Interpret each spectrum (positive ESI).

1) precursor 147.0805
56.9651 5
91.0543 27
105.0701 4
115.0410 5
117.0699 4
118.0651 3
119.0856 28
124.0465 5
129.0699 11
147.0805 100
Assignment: Ion formula C10H11O+; adduct and structure open. Confidence 1.00. It comes off at 1.2 min.
Peaks: 147.0805 C10H11O+ (precursor); 129.0699 C10H9+; 119.0856 C9H11+; 117.0699 C9H9+; 105.0701 C8H9+; 91.0543 C7H7+

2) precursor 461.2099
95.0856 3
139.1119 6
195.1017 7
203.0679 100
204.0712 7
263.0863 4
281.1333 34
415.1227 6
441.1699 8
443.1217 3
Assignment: No annotation. It comes off at 1.2 min.

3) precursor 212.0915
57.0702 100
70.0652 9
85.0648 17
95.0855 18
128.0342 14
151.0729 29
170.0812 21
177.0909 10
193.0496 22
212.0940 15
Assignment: Ion formula C10H14NO4+; adduct and structure open. Confidence 1.00. It comes off at 1.3 min.
Peaks: 212.0940 C10H14NO4+ (precursor); 170.0812 C8H12NO3+; 128.0342 C5H6NO3+; 95.0855 C7H11+; 85.0648 C5H9O+; 70.0652 C4H8N+; 57.0702 C4H9+

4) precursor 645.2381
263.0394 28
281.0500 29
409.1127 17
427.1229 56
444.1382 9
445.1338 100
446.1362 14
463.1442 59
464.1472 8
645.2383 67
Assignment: No confident match or formula. It comes off at 1.3 min.

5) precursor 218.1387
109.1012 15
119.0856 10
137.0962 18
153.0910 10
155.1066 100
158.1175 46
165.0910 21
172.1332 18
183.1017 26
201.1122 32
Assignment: Ion formula C10H20NO4+; adduct and structure open. Confidence 1.00. It comes off at 1.3 min.
Peaks: 201.1122 C10H17O4+; 183.1017 C10H15O3+; 172.1332 C9H18NO2+; 165.0910 C10H13O2+; 158.1175 C8H16NO2+; 155.1066 C9H15O2+; 153.0910 C9H13O2+; 137.0962 C9H13O+; 119.0856 C9H11+; 109.1012 C8H13+

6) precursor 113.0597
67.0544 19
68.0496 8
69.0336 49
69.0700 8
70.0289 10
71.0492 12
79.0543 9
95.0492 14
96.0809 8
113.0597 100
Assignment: Ion formula C6H9O2+; adduct and structure open. May be an in-source fragment. Confidence 1.00. It comes off at 1.3 min.
Peaks: 113.0597 C6H9O2+ (precursor); 95.0492 C6H7O+; 71.0492 C4H7O+; 69.0700 C5H9+; 69.0336 C4H5O+; 67.0544 C5H7+

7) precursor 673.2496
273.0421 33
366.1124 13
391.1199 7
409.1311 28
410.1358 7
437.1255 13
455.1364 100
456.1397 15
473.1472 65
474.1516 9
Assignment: Unknown. It comes off at 1.4 min.

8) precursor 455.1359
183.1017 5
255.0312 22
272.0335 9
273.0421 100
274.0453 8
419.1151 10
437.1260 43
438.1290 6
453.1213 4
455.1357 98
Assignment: Unknown. It comes off at 1.4 min.

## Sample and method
Sample origin: Alternaria
Mass spectrometer: Q Exactive
This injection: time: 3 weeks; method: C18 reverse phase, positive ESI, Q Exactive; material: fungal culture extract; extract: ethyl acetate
Project: Chemical and Genetic Fungal Diversity
Repository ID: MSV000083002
